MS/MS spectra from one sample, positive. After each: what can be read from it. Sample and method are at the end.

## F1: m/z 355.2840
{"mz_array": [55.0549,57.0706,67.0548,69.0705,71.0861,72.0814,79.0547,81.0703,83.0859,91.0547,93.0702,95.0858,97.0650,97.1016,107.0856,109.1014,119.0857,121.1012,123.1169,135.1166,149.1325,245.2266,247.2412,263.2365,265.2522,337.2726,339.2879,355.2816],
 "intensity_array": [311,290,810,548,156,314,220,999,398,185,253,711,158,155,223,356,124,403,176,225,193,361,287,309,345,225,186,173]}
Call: C21H39O4+; most likely C21H38O4 as [M+H]+. No structure assigned. Class: Fatty Acyls. RT = 1.6 min.
Fragment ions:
m/z 55.0549 C4H7+
m/z 57.0706 C4H9+
m/z 67.0548 C5H7+
m/z 69.0705 C5H9+
m/z 71.0861 C5H11+
m/z 79.0547 C6H7+
m/z 81.0703 C6H9+
m/z 83.0859 C6H11+
m/z 91.0547 C7H7+
m/z 93.0702 C7H9+
m/z 95.0858 C7H11+
m/z 97.0650 C6H9O+
m/z 97.1016 C7H13+
m/z 107.0856 C8H11+
m/z 109.1014 C8H13+
m/z 119.0857 C9H11+
m/z 121.1012 C9H13+
m/z 123.1169 C9H15+
m/z 135.1166 C10H15+
m/z 149.1325 C11H17+
m/z 245.2266 C18H29+
m/z 355.2816 C21H39O4+ precursor

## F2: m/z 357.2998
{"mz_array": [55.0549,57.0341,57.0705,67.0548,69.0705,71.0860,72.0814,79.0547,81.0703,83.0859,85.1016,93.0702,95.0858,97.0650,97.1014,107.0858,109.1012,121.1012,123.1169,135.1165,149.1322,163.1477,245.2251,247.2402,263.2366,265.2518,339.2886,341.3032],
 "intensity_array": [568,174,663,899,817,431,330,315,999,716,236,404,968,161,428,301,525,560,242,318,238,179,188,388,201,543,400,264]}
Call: Lipid MG 18:1 (C21H40O4, [M+H]+); chains and positions are not fixed. RT = 1.6 min.
Fragment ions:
m/z 55.0549 C4H7+
m/z 57.0341 C3H5O+
m/z 57.0705 C4H9+
m/z 67.0548 C5H7+
m/z 69.0705 C5H9+
m/z 71.0860 C5H11+
m/z 79.0547 C6H7+
m/z 81.0703 C6H9+
m/z 83.0859 C6H11+
m/z 85.1016 C6H13+
m/z 93.0702 C7H9+
m/z 95.0858 C7H11+
m/z 97.0650 C6H9O+
m/z 97.1014 C7H13+
m/z 107.0858 C8H11+
m/z 109.1012 C8H13+
m/z 121.1012 C9H13+
m/z 123.1169 C9H15+
m/z 135.1165 C10H15+
m/z 149.1322 C11H17+
m/z 163.1477 C12H19+
m/z 263.2366 C18H31O+ loss of C3H10O3

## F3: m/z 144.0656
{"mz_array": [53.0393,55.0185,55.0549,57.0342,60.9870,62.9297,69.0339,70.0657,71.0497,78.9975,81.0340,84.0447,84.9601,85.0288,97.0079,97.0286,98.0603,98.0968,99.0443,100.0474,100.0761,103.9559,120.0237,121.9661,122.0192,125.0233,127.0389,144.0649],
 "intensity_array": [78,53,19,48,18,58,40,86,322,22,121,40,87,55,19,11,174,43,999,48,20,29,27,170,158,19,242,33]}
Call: Ion formula C6H10NO3+; adduct and structure open. RT = 0.7 min.
Possible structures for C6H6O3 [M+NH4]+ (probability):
3-hydroxy-5-methylfuran-2-carbaldehyde, Cc1cc(O)c(C=O)o1: 0.08
2-methyl-5-methylenefuran-3,4-dione, C=C1OC(C)C(=O)C1=O: 0.07
none of these: 0.85
Fragment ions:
m/z 53.0393 C4H5+ loss of C2H5NO3
m/z 55.0185 C3H3O+ loss of C3H7NO2
m/z 57.0342 C3H5O+ loss of C3H5NO2
m/z 69.0339 C4H5O+ loss of C2H5NO2
m/z 71.0497 C4H7O+ loss of C2H3NO2
m/z 81.0340 C5H5O+ loss of CH5NO2
m/z 85.0288 C4H5O2+ loss of C2H5NO
m/z 99.0443 C5H7O2+ loss of CH3NO
m/z 127.0389 C6H7O3+ loss of NH3
m/z 144.0649 C6H10NO3+ precursor

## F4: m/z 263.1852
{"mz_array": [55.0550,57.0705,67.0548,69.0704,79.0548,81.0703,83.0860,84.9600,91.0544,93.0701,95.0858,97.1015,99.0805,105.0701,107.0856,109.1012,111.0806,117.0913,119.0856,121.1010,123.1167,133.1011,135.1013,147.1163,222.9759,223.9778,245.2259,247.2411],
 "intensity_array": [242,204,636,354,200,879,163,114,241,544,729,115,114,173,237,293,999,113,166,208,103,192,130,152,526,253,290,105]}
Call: C13H27O5+; most likely C13H26O5 as [M+H]+. No structure assigned. RT = 2.3 min.
Fragment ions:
m/z 55.0550 C4H7+
m/z 57.0705 C4H9+
m/z 67.0548 C5H7+
m/z 69.0704 C5H9+
m/z 79.0548 C6H7+
m/z 81.0703 C6H9+
m/z 83.0860 C6H11+
m/z 91.0544 C7H7+
m/z 93.0701 C7H9+
m/z 95.0858 C7H11+
m/z 97.1015 C7H13+
m/z 99.0805 C6H11O+
m/z 105.0701 C8H9+
m/z 107.0856 C8H11+
m/z 109.1012 C8H13+
m/z 111.0806 C7H11O+
m/z 117.0913 C6H13O2+
m/z 119.0856 C9H11+
m/z 121.1010 C9H13+
m/z 123.1167 C9H15+
m/z 133.1011 C10H13+
m/z 135.1013 C6H15O3+
m/z 147.1163 C11H15+

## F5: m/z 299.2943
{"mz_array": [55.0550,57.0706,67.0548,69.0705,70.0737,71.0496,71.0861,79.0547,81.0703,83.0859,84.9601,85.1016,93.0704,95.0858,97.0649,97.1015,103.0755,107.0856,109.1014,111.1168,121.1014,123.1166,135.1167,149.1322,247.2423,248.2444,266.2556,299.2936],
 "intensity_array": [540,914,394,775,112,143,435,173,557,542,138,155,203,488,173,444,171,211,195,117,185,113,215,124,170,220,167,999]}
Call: C19H39O2+; most likely C19H38O2 as [M+H]+. No structure assigned. Class: Fatty Acyls. RT = 0.9 min.
Fragment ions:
m/z 55.0550 C4H7+
m/z 57.0706 C4H9+
m/z 67.0548 C5H7+
m/z 69.0705 C5H9+
m/z 71.0496 C4H7O+
m/z 71.0861 C5H11+
m/z 79.0547 C6H7+
m/z 81.0703 C6H9+
m/z 83.0859 C6H11+
m/z 85.1016 C6H13+
m/z 93.0704 C7H9+
m/z 95.0858 C7H11+
m/z 97.0649 C6H9O+
m/z 97.1015 C7H13+
m/z 103.0755 C5H11O2+
m/z 107.0856 C8H11+
m/z 109.1014 C8H13+
m/z 111.1168 C8H15+
m/z 121.1014 C9H13+
m/z 123.1166 C9H15+
m/z 135.1167 C10H15+
m/z 149.1322 C11H17+
m/z 247.2423 C18H31+ loss of CH8O2
m/z 299.2936 C19H39O2+ precursor

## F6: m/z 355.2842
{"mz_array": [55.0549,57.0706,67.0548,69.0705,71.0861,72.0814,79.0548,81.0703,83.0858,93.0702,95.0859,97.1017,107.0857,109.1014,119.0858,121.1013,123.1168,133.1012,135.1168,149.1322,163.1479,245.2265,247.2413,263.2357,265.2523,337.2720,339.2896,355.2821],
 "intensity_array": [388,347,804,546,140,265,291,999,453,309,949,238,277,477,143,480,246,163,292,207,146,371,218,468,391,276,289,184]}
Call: C21H39O4+; most likely C21H38O4 as [M+H]+. No structure assigned. Class: Fatty Acyls. RT = 0.9 min.
Fragment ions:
m/z 55.0549 C4H7+
m/z 57.0706 C4H9+
m/z 67.0548 C5H7+
m/z 69.0705 C5H9+
m/z 71.0861 C5H11+
m/z 79.0548 C6H7+
m/z 81.0703 C6H9+
m/z 83.0858 C6H11+
m/z 93.0702 C7H9+
m/z 95.0859 C7H11+
m/z 97.1017 C7H13+
m/z 107.0857 C8H11+
m/z 109.1014 C8H13+
m/z 119.0858 C9H11+
m/z 121.1013 C9H13+
m/z 123.1168 C9H15+
m/z 133.1012 C10H13+
m/z 135.1168 C10H15+
m/z 149.1322 C11H17+
m/z 163.1479 C12H19+
m/z 245.2265 C18H29+
m/z 265.2523 C18H33O+ loss of C3H6O3
m/z 355.2821 C21H39O4+ precursor

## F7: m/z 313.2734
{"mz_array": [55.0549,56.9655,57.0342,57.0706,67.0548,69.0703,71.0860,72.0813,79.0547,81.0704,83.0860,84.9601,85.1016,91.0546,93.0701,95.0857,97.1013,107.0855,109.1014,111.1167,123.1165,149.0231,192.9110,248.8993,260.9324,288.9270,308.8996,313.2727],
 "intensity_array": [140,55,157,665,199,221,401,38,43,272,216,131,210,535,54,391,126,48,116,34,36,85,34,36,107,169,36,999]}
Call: Ion formula C19H37O3+; adduct and structure open. RT = 0.6 min.
Fragment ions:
m/z 55.0549 C4H7+
m/z 57.0342 C3H5O+
m/z 57.0706 C4H9+
m/z 67.0548 C5H7+
m/z 69.0703 C5H9+
m/z 71.0860 C5H11+
m/z 79.0547 C6H7+
m/z 81.0704 C6H9+
m/z 83.0860 C6H11+
m/z 85.1016 C6H13+
m/z 91.0546 C7H7+
m/z 93.0701 C7H9+
m/z 95.0857 C7H11+
m/z 97.1013 C7H13+
m/z 107.0855 C8H11+
m/z 109.1014 C8H13+
m/z 111.1167 C8H15+
m/z 123.1165 C9H15+
m/z 313.2727 C19H37O3+ precursor

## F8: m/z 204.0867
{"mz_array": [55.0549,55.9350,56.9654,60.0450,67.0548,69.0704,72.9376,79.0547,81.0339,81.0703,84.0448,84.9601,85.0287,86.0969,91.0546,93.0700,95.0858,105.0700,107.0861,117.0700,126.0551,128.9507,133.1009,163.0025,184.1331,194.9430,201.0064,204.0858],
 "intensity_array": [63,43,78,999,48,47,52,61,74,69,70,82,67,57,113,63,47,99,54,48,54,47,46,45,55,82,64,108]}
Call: Ion formula C8H14NO5+; adduct and structure open. This ion alone may not settle the call. RT = 1.9 min.
Fragment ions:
m/z 55.0549 C4H7+
m/z 60.0450 C2H6NO+
m/z 67.0548 C5H7+
m/z 69.0704 C5H9+
m/z 79.0547 C6H7+
m/z 81.0339 C5H5O+
m/z 81.0703 C6H9+
m/z 84.0448 C4H6NO+
m/z 85.0287 C4H5O2+
m/z 86.0969 C5H12N+
m/z 91.0546 C7H7+
m/z 93.0700 C7H9+
m/z 95.0858 C7H11+
m/z 126.0551 C6H8NO2+ loss of C2H6O3
m/z 204.0858 C8H14NO5+ precursor

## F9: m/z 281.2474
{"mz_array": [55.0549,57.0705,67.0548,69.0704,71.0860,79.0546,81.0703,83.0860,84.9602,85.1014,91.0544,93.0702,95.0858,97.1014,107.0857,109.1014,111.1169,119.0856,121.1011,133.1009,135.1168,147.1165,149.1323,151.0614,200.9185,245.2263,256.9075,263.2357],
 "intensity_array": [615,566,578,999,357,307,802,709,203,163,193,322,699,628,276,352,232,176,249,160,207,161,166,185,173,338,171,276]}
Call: Ion formula C18H33O2+; adduct and structure open. Class: Fatty Acyls. RT = 1.6 min.
Fragment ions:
m/z 55.0549 C4H7+
m/z 57.0705 C4H9+
m/z 67.0548 C5H7+
m/z 69.0704 C5H9+
m/z 71.0860 C5H11+
m/z 79.0546 C6H7+
m/z 81.0703 C6H9+
m/z 83.0860 C6H11+
m/z 85.1014 C6H13+
m/z 91.0544 C7H7+
m/z 93.0702 C7H9+
m/z 95.0858 C7H11+
m/z 97.1014 C7H13+
m/z 107.0857 C8H11+
m/z 109.1014 C8H13+
m/z 111.1169 C8H15+
m/z 119.0856 C9H11+
m/z 121.1011 C9H13+
m/z 133.1009 C10H13+
m/z 135.1168 C10H15+
m/z 147.1165 C11H15+
m/z 149.1323 C11H17+
m/z 245.2263 C18H29+ loss of 2 H2O

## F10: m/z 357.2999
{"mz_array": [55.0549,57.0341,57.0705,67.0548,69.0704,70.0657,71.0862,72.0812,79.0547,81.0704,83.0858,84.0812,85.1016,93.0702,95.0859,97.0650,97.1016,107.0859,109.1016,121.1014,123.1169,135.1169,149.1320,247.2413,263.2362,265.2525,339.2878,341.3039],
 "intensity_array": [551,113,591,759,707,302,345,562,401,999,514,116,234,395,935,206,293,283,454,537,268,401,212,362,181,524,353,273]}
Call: Lipid MG 18:1 (C21H40O4, [M+H]+), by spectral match. Compound class: monoacylglycerol. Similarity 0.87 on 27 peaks. RT = 2.2 min.
Fragment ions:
m/z 55.0549 C4H7+
m/z 57.0341 C3H5O+
m/z 57.0705 C4H9+
m/z 67.0548 C5H7+
m/z 69.0704 C5H9+
m/z 71.0862 C5H11+
m/z 79.0547 C6H7+
m/z 81.0704 C6H9+
m/z 83.0858 C6H11+
m/z 85.1016 C6H13+
m/z 93.0702 C7H9+
m/z 95.0859 C7H11+
m/z 97.0650 C6H9O+
m/z 97.1016 C7H13+
m/z 107.0859 C8H11+
m/z 109.1016 C8H13+
m/z 121.1014 C9H13+
m/z 123.1169 C9H15+
m/z 135.1169 C10H15+
m/z 149.1320 C11H17+
m/z 265.2525 C18H33O+ loss of C3H8O3

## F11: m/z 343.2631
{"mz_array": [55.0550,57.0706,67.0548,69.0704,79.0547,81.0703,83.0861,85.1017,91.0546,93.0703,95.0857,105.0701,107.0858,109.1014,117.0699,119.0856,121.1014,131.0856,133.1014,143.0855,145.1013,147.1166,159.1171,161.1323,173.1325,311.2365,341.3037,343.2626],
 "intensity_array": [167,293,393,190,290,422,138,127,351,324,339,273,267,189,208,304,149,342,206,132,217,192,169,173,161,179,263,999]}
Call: Ion formula C23H35O2+; adduct and structure open. Class: Fatty Acyls. RT = 0.8 min.
Fragment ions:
m/z 55.0550 C4H7+
m/z 57.0706 C4H9+
m/z 67.0548 C5H7+
m/z 69.0704 C5H9+
m/z 79.0547 C6H7+
m/z 81.0703 C6H9+
m/z 83.0861 C6H11+
m/z 85.1017 C6H13+
m/z 91.0546 C7H7+
m/z 93.0703 C7H9+
m/z 95.0857 C7H11+
m/z 105.0701 C8H9+
m/z 107.0858 C8H11+
m/z 109.1014 C8H13+
m/z 117.0699 C9H9+
m/z 119.0856 C9H11+
m/z 121.1014 C9H13+
m/z 131.0856 C10H11+
m/z 133.1014 C10H13+
m/z 143.0855 C11H11+
m/z 145.1013 C11H13+
m/z 147.1166 C11H15+
m/z 159.1171 C12H15+
m/z 161.1323 C12H17+
m/z 173.1325 C13H17+
m/z 343.2626 C23H35O2+ precursor

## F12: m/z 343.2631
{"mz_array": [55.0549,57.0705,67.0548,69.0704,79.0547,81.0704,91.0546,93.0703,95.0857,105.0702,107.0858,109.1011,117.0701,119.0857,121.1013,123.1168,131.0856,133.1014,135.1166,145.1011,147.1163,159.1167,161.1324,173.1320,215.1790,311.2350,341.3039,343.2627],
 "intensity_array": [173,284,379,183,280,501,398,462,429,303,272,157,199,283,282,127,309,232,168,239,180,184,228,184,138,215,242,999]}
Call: Ion formula C23H35O2+; adduct and structure open. Class: Fatty Acyls. RT = 1.4 min.
Fragment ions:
m/z 55.0549 C4H7+
m/z 57.0705 C4H9+
m/z 67.0548 C5H7+
m/z 69.0704 C5H9+
m/z 79.0547 C6H7+
m/z 81.0704 C6H9+
m/z 91.0546 C7H7+
m/z 93.0703 C7H9+
m/z 95.0857 C7H11+
m/z 105.0702 C8H9+
m/z 107.0858 C8H11+
m/z 109.1011 C8H13+
m/z 117.0701 C9H9+
m/z 119.0857 C9H11+
m/z 121.1013 C9H13+
m/z 123.1168 C9H15+
m/z 131.0856 C10H11+
m/z 133.1014 C10H13+
m/z 135.1166 C10H15+
m/z 145.1011 C11H13+
m/z 147.1163 C11H15+
m/z 159.1167 C12H15+
m/z 161.1324 C12H17+
m/z 173.1320 C13H17+
m/z 215.1790 C16H23+
m/z 343.2627 C23H35O2+ precursor

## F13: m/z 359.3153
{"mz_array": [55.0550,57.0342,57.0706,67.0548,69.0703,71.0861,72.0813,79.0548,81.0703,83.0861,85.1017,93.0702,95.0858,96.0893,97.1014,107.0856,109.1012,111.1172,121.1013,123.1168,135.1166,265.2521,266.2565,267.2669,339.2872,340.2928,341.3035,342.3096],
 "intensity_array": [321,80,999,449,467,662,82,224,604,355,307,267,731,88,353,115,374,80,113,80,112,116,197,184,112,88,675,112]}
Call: C21H43O4+; most likely C21H42O4 as [M+H]+. No structure assigned. Class: Glycerolipids. RT = 1.8 min.
Fragment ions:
m/z 55.0550 C4H7+
m/z 57.0342 C3H5O+
m/z 57.0706 C4H9+
m/z 67.0548 C5H7+
m/z 69.0703 C5H9+
m/z 71.0861 C5H11+
m/z 79.0548 C6H7+
m/z 81.0703 C6H9+
m/z 83.0861 C6H11+
m/z 85.1017 C6H13+
m/z 93.0702 C7H9+
m/z 95.0858 C7H11+
m/z 97.1014 C7H13+
m/z 107.0856 C8H11+
m/z 109.1012 C8H13+
m/z 111.1172 C8H15+
m/z 121.1013 C9H13+
m/z 123.1168 C9H15+
m/z 135.1166 C10H15+

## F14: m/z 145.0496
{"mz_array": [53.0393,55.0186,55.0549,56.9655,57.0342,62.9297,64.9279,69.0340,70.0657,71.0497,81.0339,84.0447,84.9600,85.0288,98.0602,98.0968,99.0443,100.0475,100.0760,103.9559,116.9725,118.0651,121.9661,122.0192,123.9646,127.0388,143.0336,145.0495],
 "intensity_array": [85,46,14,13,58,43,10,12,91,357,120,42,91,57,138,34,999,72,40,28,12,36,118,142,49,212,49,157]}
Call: Ion formula C6H9O4+; adduct and structure open. RT = 1.5 min.
Fragment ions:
m/z 53.0393 C4H5+ loss of C2H4O4
m/z 55.0186 C3H3O+ loss of C3H6O3
m/z 57.0342 C3H5O+ loss of C3H4O3
m/z 71.0497 C4H7O+ loss of C2H2O3
m/z 81.0339 C5H5O+ loss of CH2O2 + H2O
m/z 85.0288 C4H5O2+ loss of C2H4O2
m/z 99.0443 C5H7O2+ loss of CH2O2
m/z 127.0388 C6H7O3+ loss of H2O
m/z 145.0495 C6H9O4+ precursor

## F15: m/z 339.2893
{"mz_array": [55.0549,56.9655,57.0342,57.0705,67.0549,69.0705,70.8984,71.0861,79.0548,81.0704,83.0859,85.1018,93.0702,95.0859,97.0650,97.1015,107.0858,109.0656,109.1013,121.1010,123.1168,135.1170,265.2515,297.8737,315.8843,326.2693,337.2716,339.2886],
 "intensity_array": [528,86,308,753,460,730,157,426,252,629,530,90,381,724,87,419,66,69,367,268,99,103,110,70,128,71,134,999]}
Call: Ion formula C21H39O3+; adduct and structure open. Class: Glycerolipids. RT = 1.1 min.
Fragment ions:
m/z 55.0549 C4H7+
m/z 57.0342 C3H5O+
m/z 57.0705 C4H9+
m/z 67.0549 C5H7+
m/z 69.0705 C5H9+
m/z 71.0861 C5H11+
m/z 79.0548 C6H7+
m/z 81.0704 C6H9+
m/z 83.0859 C6H11+
m/z 85.1018 C6H13+
m/z 93.0702 C7H9+
m/z 95.0859 C7H11+
m/z 97.0650 C6H9O+
m/z 97.1015 C7H13+
m/z 107.0858 C8H11+
m/z 109.0656 C7H9O+
m/z 109.1013 C8H13+
m/z 121.1010 C9H13+
m/z 123.1168 C9H15+
m/z 135.1170 C10H15+
m/z 339.2886 C21H39O3+ precursor

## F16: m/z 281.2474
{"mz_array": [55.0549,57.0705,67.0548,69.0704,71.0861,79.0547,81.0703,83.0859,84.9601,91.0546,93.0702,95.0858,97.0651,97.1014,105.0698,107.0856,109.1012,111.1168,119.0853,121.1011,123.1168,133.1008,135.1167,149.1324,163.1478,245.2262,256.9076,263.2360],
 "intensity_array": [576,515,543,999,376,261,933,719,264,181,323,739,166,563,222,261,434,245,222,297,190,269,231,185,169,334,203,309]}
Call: Ion formula C18H33O2+; adduct and structure open. Class: Fatty Acyls. RT = 1.9 min.
Fragment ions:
m/z 55.0549 C4H7+
m/z 57.0705 C4H9+
m/z 67.0548 C5H7+
m/z 69.0704 C5H9+
m/z 71.0861 C5H11+
m/z 79.0547 C6H7+
m/z 81.0703 C6H9+
m/z 83.0859 C6H11+
m/z 91.0546 C7H7+
m/z 93.0702 C7H9+
m/z 95.0858 C7H11+
m/z 97.0651 C6H9O+
m/z 97.1014 C7H13+
m/z 105.0698 C8H9+
m/z 107.0856 C8H11+
m/z 109.1012 C8H13+
m/z 111.1168 C8H15+
m/z 119.0853 C9H11+
m/z 121.1011 C9H13+
m/z 123.1168 C9H15+
m/z 133.1008 C10H13+
m/z 135.1167 C10H15+
m/z 149.1324 C11H17+
m/z 163.1478 C12H19+
m/z 245.2262 C18H29+ loss of 2 H2O

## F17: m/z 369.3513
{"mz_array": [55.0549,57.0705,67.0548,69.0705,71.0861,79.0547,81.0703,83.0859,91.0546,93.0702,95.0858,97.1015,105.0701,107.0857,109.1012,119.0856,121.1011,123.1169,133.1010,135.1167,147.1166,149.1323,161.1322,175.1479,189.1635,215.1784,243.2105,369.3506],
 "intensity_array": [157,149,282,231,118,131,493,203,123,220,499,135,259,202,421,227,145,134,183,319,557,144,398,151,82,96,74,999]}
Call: Ion formula C27H45+; adduct and structure open. Class: Steroids and steroid derivatives. RT = 0.7 min.
Possible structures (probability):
Cholestan-3-One, CC(C)CCCC(C)C1CCC2C3CCC4CC(=O)CCC4(C)C3CCC12C as [M+H-H2O]+: 0.18
5-beta-cholestan-3-beta,6-beta-diol, CC(C)CCCC(C)C1CCC2C3CC(O)C4CC(O)CCC4(C)C3CCC12C as [M+H-2H2O]+: 0.07
5beta-cholestane-3alpha,7alpha-diol, CC(C)CCCC(C)C1CCC2C3C(O)CC4CC(O)CCC4(C)C3CCC12C as [M+H-2H2O]+: 0.06
5alpha-Hydroxycholesterol, CC(C)CCCC(C)C1CCC2C3CCC4(O)CC(O)CCC4(C)C3CCC12C as [M+H-2H2O]+: 0.06
CC(C)CCCC(C)C1CCC2C3CCC4CC(O)CC(O)C4(C)C3CCC12C as [M+H-2H2O]+: 0.05
none of these: 0.58
Fragment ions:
m/z 55.0549 C4H7+
m/z 57.0705 C4H9+
m/z 67.0548 C5H7+
m/z 69.0705 C5H9+
m/z 71.0861 C5H11+
m/z 79.0547 C6H7+
m/z 81.0703 C6H9+
m/z 83.0859 C6H11+
m/z 91.0546 C7H7+
m/z 93.0702 C7H9+
m/z 95.0858 C7H11+
m/z 97.1015 C7H13+
m/z 105.0701 C8H9+
m/z 107.0857 C8H11+
m/z 109.1012 C8H13+
m/z 119.0856 C9H11+
m/z 121.1011 C9H13+
m/z 123.1169 C9H15+
m/z 133.1010 C10H13+
m/z 135.1167 C10H15+
m/z 147.1166 C11H15+
m/z 149.1323 C11H17+
m/z 161.1322 C12H17+
m/z 175.1479 C13H19+
m/z 189.1635 C14H21+
m/z 243.2105 C18H27+
m/z 369.3506 C27H45+ precursor

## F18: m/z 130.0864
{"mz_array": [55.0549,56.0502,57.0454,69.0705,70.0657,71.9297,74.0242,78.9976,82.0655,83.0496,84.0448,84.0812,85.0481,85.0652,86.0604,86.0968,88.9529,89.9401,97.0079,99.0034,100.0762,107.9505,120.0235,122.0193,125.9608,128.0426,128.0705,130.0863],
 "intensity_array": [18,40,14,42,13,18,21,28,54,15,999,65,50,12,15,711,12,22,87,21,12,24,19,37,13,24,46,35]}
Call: Ion formula C6H12NO2+; adduct and structure open. RT = 1.3 min.
Fragment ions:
m/z 69.0705 C5H9+ loss of CH3NO2
m/z 82.0655 C5H8N+ loss of CH4O2
m/z 84.0448 C4H6NO+ loss of C2H6O
m/z 84.0812 C5H10N+ loss of CH2O2
m/z 86.0968 C5H12N+ loss of CO2
m/z 130.0863 C6H12NO2+ precursor

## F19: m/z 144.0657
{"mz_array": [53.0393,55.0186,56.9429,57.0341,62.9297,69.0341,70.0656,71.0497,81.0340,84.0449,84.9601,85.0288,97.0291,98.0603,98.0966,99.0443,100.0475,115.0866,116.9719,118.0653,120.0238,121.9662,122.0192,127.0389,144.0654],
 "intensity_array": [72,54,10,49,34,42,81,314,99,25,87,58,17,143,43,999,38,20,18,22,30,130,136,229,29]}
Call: Ion formula C6H10NO3+; adduct and structure open. RT = 1.5 min.
Possible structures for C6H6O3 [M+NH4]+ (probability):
3-hydroxy-5-methylfuran-2-carbaldehyde, Cc1cc(O)c(C=O)o1: 0.08
2-methyl-5-methylenefuran-3,4-dione, C=C1OC(C)C(=O)C1=O: 0.07
none of these: 0.85
Fragment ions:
m/z 53.0393 C4H5+ loss of C2H5NO3
m/z 55.0186 C3H3O+ loss of C3H7NO2
m/z 57.0341 C3H5O+ loss of C3H5NO2
m/z 69.0341 C4H5O+ loss of C2H5NO2
m/z 71.0497 C4H7O+ loss of C2H3NO2
m/z 81.0340 C5H5O+ loss of CH5NO2
m/z 85.0288 C4H5O2+ loss of C2H5NO
m/z 99.0443 C5H7O2+ loss of CH3NO
m/z 127.0389 C6H7O3+ loss of NH3
m/z 144.0654 C6H10NO3+ precursor

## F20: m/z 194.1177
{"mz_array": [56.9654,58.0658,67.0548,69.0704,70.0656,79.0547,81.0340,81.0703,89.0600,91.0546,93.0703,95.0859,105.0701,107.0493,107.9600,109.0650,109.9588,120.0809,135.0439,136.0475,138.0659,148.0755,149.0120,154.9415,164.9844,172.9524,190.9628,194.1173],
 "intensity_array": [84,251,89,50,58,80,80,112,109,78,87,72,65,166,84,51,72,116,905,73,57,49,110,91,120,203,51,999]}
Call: Ion formula C11H16NO2+; adduct and structure open. RT = 1.9 min.
Fragment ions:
m/z 58.0658 C3H8N+
m/z 67.0548 C5H7+
m/z 69.0704 C5H9+
m/z 70.0656 C4H8N+
m/z 79.0547 C6H7+
m/z 81.0340 C5H5O+
m/z 81.0703 C6H9+
m/z 91.0546 C7H7+
m/z 93.0703 C7H9+
m/z 95.0859 C7H11+ loss of C4H5NO2
m/z 105.0701 C8H9+ loss of C3H7NO2
m/z 107.0493 C7H7O+ loss of C4H9NO
m/z 109.0650 C7H9O+ loss of C4H7NO
m/z 120.0809 C8H10N+ loss of C3H6O2
m/z 135.0439 C8H7O2+ loss of C3H9N
m/z 148.0755 C9H10NO+ loss of C2H6O
m/z 194.1173 C11H16NO2+ precursor

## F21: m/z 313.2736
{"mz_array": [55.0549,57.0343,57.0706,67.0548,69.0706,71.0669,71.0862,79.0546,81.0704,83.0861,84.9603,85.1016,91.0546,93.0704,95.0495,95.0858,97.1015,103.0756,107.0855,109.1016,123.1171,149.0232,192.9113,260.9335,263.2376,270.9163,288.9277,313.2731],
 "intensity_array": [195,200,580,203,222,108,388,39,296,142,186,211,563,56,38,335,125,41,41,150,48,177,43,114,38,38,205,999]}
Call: Ion formula C19H37O3+; adduct and structure open. RT = 1.2 min.
Fragment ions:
m/z 55.0549 C4H7+
m/z 57.0343 C3H5O+
m/z 57.0706 C4H9+
m/z 67.0548 C5H7+
m/z 69.0706 C5H9+
m/z 71.0862 C5H11+
m/z 79.0546 C6H7+
m/z 81.0704 C6H9+
m/z 83.0861 C6H11+
m/z 85.1016 C6H13+
m/z 91.0546 C7H7+
m/z 93.0704 C7H9+
m/z 95.0495 C6H7O+
m/z 95.0858 C7H11+
m/z 97.1015 C7H13+
m/z 103.0756 C5H11O2+
m/z 107.0855 C8H11+
m/z 109.1016 C8H13+
m/z 123.1171 C9H15+
m/z 263.2376 C18H31O+ loss of CH6O2
m/z 313.2731 C19H37O3+ precursor

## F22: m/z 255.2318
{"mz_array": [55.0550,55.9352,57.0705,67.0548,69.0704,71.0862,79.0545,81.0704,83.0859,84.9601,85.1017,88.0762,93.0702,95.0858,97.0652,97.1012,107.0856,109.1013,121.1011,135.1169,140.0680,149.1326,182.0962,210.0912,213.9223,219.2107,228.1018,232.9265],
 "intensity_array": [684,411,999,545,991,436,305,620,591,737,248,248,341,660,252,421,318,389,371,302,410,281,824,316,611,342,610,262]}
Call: Ion formula C16H31O2+; adduct and structure open. Class: Fatty Acyls. RT = 0.6 min.
Fragment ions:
m/z 55.0550 C4H7+
m/z 57.0705 C4H9+
m/z 67.0548 C5H7+
m/z 69.0704 C5H9+
m/z 71.0862 C5H11+
m/z 79.0545 C6H7+
m/z 81.0704 C6H9+
m/z 83.0859 C6H11+
m/z 85.1017 C6H13+
m/z 93.0702 C7H9+
m/z 95.0858 C7H11+
m/z 97.0652 C6H9O+
m/z 97.1012 C7H13+
m/z 107.0856 C8H11+
m/z 109.1013 C8H13+
m/z 121.1011 C9H13+
m/z 135.1169 C10H15+
m/z 219.2107 C16H27+ loss of 2 H2O

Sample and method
Instrument: Q Exactive Plus
Study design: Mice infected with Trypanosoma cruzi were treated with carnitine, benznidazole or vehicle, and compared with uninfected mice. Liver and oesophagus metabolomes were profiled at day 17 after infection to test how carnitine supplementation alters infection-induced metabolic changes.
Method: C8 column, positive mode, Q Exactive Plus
Run type: pooled QC
Title: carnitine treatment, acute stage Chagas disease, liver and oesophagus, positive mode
